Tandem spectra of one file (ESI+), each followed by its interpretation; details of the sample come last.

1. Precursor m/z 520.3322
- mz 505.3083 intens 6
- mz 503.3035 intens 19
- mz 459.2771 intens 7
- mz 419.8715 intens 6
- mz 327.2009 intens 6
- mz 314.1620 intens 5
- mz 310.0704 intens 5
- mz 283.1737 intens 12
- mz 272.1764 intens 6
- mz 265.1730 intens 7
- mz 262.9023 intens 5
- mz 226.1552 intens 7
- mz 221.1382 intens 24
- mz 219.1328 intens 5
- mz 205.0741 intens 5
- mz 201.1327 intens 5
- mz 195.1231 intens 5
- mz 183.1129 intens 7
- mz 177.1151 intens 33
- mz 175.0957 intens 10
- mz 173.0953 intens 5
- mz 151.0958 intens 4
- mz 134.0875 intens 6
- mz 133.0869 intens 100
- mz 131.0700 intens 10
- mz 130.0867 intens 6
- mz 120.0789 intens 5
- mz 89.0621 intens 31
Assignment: The ion is C22H50NO12+. Observed at 3.2 min.
Assigned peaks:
- 327.2009 C14H31O8+ (C8H19NO4 lost)
- 221.1382 C10H21O5+
- 195.1231 C8H19O5+
- 177.1151 C11H15NO+•
- 133.0869 C6H13O3+
- 131.0700 C6H11O3+

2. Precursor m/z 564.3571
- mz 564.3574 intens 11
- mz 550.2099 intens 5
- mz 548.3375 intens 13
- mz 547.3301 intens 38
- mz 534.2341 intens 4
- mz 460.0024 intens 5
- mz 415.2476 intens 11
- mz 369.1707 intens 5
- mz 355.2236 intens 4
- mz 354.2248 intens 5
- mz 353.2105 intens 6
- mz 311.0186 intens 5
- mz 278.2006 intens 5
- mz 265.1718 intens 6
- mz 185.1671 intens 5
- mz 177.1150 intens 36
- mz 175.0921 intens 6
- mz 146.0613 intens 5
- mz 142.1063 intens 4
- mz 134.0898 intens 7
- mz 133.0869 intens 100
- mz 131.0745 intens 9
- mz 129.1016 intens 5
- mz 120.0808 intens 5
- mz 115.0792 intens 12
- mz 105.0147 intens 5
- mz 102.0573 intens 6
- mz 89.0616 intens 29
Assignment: The ion is C24H54NO13+. Likely class: Organooxygen compounds. Observed at 3.4 min.
Assigned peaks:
- 564.3574 C24H54NO13+ precursor
- 177.1150 C11H15NO+•
- 133.0869 C6H13O3+

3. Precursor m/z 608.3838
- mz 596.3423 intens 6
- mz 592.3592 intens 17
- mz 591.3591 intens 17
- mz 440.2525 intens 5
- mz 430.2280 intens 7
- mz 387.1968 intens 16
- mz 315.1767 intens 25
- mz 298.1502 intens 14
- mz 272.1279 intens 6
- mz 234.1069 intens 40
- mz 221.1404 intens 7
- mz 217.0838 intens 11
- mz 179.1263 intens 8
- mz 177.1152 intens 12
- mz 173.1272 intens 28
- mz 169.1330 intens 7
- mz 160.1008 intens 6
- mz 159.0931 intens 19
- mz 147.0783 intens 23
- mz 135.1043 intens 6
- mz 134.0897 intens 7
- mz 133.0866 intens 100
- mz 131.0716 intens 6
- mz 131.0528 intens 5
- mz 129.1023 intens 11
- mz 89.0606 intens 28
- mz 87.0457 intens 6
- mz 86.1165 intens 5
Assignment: HO-PEG13-OH, OCCOCCOCCOCCOCCOCCOCCOCCOCCOCCOCCOCCOCCO; C26H54O14, [M+NH4]+. No standard was run. Likely class: Organooxygen compounds. Observed at 3.5 min.
Possible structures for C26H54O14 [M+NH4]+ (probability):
- HO-PEG13-OH, OCCOCCOCCOCCOCCOCCOCCOCCOCCOCCOCCOCCOCCO (100%)
- not listed (0%)
Assigned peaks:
- 592.3592 C25H54NO14+ (CH4 lost)
- 591.3591 C26H55O14+ (NH3 lost)
- 315.1767 C23H23O+
- 298.1502 C11H24NO8+
- 272.1279 C16H18NO3+
- 221.1404 C10H21O5+
- 177.1152 C11H15NO+•
- 133.0866 C6H13O3+
- 131.0716 C6H11O3+
- 89.0606 C4H9O2+

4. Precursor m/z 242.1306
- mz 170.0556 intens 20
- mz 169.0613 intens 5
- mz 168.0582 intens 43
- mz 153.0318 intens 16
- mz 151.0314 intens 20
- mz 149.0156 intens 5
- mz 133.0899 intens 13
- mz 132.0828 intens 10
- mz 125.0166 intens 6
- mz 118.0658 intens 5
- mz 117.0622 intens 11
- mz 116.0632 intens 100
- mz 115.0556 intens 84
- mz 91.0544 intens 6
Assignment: threo-Dihydrobupropion, CC(NC(C)(C)C)C(O)c1cccc(Cl)c1; C13H20ClNO, [M+H]+. No standard was run. Likely class: Benzene and substituted derivatives. Observed at 4.0 min.
Possible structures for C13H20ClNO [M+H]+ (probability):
- threo-Dihydrobupropion, CC(NC(C)(C)C)C(O)c1cccc(Cl)c1 (96%)
- not listed (4%)
Assigned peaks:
- 168.0582 C9H11ClN+ (C4H10O lost)
- 133.0899 C9H11N+•
- 125.0166 C7H6Cl+ chlorobenzyl
- 116.0632 C9H8+•
- 115.0556 C9H7+ (C4H14ClNO lost)
- 91.0544 C7H7+ benzyl/tropylium

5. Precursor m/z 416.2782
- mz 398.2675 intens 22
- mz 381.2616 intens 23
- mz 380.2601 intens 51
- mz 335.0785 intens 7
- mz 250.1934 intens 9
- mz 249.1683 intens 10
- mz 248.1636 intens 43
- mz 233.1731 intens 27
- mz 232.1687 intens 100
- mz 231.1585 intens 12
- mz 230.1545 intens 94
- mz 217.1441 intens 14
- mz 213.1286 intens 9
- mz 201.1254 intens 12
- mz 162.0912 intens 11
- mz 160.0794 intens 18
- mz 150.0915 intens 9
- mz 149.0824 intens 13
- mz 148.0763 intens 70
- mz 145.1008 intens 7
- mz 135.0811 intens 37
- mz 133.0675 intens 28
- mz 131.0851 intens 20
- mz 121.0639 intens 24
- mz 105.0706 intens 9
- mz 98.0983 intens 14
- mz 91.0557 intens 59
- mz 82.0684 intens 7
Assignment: [M+H]+ of C25H37NO4: Salmeterol, OCc1cc(C(O)CNCCCCCCOCCCCc2ccccc2)ccc1O, or an isomer much like it. Likely class: Benzene and substituted derivatives. Observed at 5.1 min.
Possible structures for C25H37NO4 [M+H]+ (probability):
- Salmeterol, OCc1cc(C(O)CNCCCCCCOCCCCc2ccccc2)ccc1O (48%)
- not listed (52%)
Assigned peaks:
- 380.2601 C25H34NO2+ (2 H2O lost)
- 230.1545 C15H20NO+ (C10H18O3 lost)
- 217.1441 C11H21O4+ (C14H17N lost)
- 213.1286 C15H17O+
- 162.0912 C10H12NO+
- 150.0915 C9H12NO+
- 148.0763 C9H10NO+
- 145.1008 C11H13+
- 135.0811 C9H11O+
- 131.0851 C10H11+
- 105.0706 C8H9+

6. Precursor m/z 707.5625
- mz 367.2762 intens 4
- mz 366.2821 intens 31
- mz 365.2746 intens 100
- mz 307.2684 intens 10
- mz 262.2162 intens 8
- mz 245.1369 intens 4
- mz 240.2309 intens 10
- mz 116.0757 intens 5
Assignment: The ion is C38H76N4NaO6+. Likely class: Carboxylic acids and derivatives. Observed at 5.4 min.
Assigned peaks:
- 366.2821 C25H36NO+
- 365.2746 C25H35NO+•

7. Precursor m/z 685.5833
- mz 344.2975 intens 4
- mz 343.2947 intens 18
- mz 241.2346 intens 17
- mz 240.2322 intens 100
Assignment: The ion is C38H77N4O6+. Observed at 5.5 min.
Possible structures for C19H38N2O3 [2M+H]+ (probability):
- Lauramidopropyl betaine, CCCCCCCCCCCC(=O)NCCC[N+](C)(C)CC(=O)[O-] (30%)
- not listed (70%)
Assigned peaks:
- 343.2947 C19H39N2O3+
- 240.2322 C15H30NO+

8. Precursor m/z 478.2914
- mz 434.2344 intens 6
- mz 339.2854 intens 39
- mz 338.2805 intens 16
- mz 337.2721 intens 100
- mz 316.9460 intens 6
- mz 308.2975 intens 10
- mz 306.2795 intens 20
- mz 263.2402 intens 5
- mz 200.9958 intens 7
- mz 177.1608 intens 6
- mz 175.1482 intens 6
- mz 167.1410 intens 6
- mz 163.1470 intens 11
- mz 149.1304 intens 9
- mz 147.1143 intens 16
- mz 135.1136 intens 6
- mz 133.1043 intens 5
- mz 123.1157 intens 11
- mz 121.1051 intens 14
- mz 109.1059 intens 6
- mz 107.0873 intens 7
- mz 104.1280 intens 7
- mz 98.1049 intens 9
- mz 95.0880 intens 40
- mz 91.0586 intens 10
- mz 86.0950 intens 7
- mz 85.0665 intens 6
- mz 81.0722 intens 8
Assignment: LPE 18:2, C23H44NO7P, [M+H]+; lysophosphatidylethanolamine by its class-specific fragments. Observed at 6.4 min.
Assigned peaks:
- 434.2344 C20H37NO7P+ (C3H8 lost)
- 308.2975 C20H38NO+ (C3H7O6P lost)
- 306.2795 C20H36NO+ (C3H9O6P lost)
- 200.9958 C7H6O5P+
- 175.1482 C13H19+

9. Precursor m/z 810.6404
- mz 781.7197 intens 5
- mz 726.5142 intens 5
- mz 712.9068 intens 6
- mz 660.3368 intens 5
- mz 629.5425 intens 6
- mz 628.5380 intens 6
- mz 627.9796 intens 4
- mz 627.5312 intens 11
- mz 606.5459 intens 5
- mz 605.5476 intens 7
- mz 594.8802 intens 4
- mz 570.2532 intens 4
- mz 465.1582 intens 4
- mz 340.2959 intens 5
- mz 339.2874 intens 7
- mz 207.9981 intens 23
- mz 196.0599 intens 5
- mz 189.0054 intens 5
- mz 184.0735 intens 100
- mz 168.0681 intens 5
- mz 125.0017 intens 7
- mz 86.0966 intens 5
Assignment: Precursor ion composition C47H89NO7P+; no structure assigned. Observed at 6.7 min.
Assigned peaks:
- 606.5459 C38H72NO4+
- 196.0599 C9H10NO4+
- 86.0966 C5H12N+

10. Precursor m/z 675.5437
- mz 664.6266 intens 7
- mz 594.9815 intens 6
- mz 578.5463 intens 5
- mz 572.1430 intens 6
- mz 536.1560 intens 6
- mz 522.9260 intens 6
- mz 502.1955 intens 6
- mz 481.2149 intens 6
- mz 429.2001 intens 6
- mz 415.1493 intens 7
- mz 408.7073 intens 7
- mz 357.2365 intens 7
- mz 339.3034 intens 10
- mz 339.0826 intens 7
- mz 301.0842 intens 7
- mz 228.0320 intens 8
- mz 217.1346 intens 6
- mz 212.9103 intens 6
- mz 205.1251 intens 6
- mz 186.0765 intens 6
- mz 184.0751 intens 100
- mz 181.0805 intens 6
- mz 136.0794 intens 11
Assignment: Level 3: SM 32:1;O2 | C37H75N2O6P | [M+H]+. Observed at 6.8 min.
Assigned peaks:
- 339.3034 C20H39N2O2+

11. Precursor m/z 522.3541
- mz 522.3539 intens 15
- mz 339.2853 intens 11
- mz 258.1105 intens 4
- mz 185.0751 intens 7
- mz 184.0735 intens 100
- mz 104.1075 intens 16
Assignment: LPC 18:1, C26H52NO7P, [M+H]+; lysophosphatidylcholine by its class-specific fragments. Double-bond position and branching are not determined. Observed at 6.9 min.
Assigned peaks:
- 522.3539 C26H53NO7P+ precursor
- 258.1105 C8H21NO6P+
- 104.1075 C5H14NO+

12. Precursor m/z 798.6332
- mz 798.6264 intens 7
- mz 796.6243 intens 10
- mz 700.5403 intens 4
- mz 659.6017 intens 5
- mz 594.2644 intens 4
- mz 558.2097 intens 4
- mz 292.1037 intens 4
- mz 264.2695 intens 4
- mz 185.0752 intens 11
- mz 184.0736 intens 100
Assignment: Level 3: PC O-38:3 | C46H88NO7P | [M+H]+. Observed at 7.2 min.
Assigned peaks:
- 659.6017 C43H79O4+ (C3H10NO3P lost)
- 264.2695 C18H34N+

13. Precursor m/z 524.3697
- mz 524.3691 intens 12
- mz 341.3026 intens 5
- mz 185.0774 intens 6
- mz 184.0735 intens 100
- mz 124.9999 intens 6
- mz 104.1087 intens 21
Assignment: lysophosphatidylcholine; LPC 18:0; C26H54NO7P; [M+H]+. Observed at 7.4 min.
Assigned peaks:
- 524.3691 C26H55NO7P+ precursor
- 124.9999 C2H6O4P+

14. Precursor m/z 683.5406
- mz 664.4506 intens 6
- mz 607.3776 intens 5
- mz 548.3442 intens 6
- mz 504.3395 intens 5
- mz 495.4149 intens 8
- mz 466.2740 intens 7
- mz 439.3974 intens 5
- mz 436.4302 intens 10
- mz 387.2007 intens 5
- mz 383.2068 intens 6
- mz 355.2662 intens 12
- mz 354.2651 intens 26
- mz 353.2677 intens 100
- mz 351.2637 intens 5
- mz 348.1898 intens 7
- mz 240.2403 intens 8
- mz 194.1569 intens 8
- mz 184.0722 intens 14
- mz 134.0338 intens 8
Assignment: The ion is C38H76NaO8+. Observed at 8.4 min.
Assigned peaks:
- 387.2007 C17H32NaO8+

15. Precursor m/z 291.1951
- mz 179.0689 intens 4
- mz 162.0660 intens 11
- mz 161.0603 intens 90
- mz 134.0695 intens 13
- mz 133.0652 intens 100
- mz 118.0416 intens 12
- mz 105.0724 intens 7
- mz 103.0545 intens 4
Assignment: Level 2: Octinoxate | C18H26O3 | [M+H]+ | CCCCC(CC)COC(=O)C=Cc1ccc(OC)cc1. Compound class: Cinnamic acids and derivatives. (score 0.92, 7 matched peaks). Observed at 8.4 min.
Assigned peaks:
- 161.0603 C10H9O2+ (C8H18O lost)
- 133.0652 C9H9O+ (C9H18O2 lost)
- 118.0416 C8H6O+•

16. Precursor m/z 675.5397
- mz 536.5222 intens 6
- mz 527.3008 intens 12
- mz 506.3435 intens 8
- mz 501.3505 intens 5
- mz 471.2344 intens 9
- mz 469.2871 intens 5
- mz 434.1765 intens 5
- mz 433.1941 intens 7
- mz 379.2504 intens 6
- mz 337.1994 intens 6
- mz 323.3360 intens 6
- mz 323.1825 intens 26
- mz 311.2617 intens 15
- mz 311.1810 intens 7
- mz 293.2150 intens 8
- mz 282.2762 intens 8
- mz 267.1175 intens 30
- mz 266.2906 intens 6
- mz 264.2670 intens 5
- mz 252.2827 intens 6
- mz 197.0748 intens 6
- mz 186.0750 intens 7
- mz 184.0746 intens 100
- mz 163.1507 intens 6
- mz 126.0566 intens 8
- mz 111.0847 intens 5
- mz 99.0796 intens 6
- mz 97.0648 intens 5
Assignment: [M+H]+ of SM 32:1;O2, C37H75N2O6P (rule-based lipid annotation). Observed at 8.5 min.
Assigned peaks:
- 97.0648 C6H9O+

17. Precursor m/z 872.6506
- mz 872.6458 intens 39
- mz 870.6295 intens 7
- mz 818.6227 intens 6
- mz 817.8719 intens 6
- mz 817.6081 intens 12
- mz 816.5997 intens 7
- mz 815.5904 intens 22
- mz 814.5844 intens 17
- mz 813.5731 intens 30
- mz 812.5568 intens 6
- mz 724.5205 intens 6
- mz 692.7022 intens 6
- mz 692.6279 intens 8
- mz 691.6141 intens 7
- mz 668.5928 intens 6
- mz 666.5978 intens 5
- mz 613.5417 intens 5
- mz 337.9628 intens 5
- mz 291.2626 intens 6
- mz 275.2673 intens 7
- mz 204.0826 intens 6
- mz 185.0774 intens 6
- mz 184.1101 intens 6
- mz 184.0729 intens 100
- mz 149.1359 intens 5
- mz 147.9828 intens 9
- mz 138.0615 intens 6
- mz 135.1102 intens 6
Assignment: Lipid: PC O-44:8 (C52H90NO7P, [M+H]+). Observed at 9.0 min.
Assigned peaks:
- 872.6458 C52H91NO7P+ precursor
- 818.6227 C52H85NO4P+ (3 H2O lost)
- 817.6081 C49H86O7P+ (C3H5N lost)
- 815.5904 C48H82NO7P+•
- 666.5978 C41H81NO3P+
- 204.0826 C15H10N+
- 184.1101 C6H19NO3P+

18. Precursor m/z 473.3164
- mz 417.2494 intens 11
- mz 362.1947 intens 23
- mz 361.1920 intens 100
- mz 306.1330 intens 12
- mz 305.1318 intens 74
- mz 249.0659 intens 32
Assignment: Ion C29H46O3P+, likely [M+H]+ of C29H45O3P; structure open. Likely class: Benzene and substituted derivatives. Observed at 9.8 min.
Possible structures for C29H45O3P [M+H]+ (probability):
- CC(C)(C)c1ccc(OP(C)(=O)Oc2ccc(C(C)(C)C)cc2C(C)(C)C)c(C(C)(C)C)c1 (25%)
- bis(2,4-ditert-butylphenyl) methyl phosphite, COP(Oc1ccc(C(C)(C)C)cc1C(C)(C)C)Oc1ccc(C(C)(C)C)cc1C(C)(C)C (14%)
- Cc1cc(C(C)(C)C)c(OP(O)Oc2ccc(C(C)(C)C)cc2C(C)(C)C)c(C(C)(C)C)c1 (11%)
- not listed (50%)
Assigned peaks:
- 361.1920 C21H30O3P+ (C8H16 lost)
- 305.1318 C17H22O3P+ (C12H24 lost)

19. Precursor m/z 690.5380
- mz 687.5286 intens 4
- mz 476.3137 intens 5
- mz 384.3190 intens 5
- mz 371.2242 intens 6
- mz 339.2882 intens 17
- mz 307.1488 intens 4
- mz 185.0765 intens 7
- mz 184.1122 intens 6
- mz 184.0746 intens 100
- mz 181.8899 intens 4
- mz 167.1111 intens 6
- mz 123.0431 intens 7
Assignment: Level 3: PC O-30:1 | C38H76NO7P | [M+H]+. Observed at 10.0 min.
Assigned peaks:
- 476.3137 C24H47NO6P+
- 184.1122 C13H14N+

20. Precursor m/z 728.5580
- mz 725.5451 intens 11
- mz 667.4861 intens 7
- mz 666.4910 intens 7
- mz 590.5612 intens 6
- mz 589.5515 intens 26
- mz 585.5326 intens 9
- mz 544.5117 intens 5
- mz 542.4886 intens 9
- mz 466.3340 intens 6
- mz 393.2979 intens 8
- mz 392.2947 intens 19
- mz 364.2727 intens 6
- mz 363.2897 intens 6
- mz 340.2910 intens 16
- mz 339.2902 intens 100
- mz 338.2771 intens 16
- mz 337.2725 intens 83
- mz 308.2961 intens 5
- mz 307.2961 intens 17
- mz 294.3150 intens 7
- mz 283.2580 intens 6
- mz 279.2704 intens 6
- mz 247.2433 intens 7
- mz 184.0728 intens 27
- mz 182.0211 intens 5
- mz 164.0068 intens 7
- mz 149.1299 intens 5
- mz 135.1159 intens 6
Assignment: [M+H]+ of PE O-36:3, C41H78NO7P. Observed at 10.7 min.
Assigned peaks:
- 666.4910 C38H69NO6P+ (C3H10O lost)
- 544.5117 C36H66NO2+ (C5H13O5P lost)
- 466.3340 C23H49NO6P+
- 363.2897 C23H39O3+
- 339.2902 C21H39O3+
- 308.2961 C20H38NO+
- 294.3150 C20H40N+
- 279.2704 C19H35O+
- 247.2433 C18H31+
- 182.0211 C4H9NO5P+

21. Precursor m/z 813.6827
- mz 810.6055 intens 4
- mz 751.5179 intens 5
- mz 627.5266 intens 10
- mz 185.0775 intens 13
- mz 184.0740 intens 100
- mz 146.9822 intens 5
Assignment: Ion C47H94N2O6P+, likely [M+H]+ of C47H93N2O6P; structure open. Likely class: Sphingolipids. Observed at 10.7 min.
Assigned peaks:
- 627.5266 C36H72N2O4P+ (C11H22O2 lost)

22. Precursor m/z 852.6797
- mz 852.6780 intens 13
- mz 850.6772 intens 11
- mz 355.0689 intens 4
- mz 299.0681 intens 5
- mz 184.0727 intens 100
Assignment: Level 3: PC O-42:4 | C50H94NO7P | [M+H]+. Observed at 10.7 min.
Assigned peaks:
- 852.6780 C50H95NO7P+ precursor
- 299.0681 C13H16O6P+

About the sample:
Sample origin: Homo sapiens
Instrument: maXis
Clinical group: cystic fibrosis
Material: sputum
Method: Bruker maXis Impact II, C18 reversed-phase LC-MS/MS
Extract: ethyl acetate and methanol
Data set: Longitudinal CF Sputum Samples
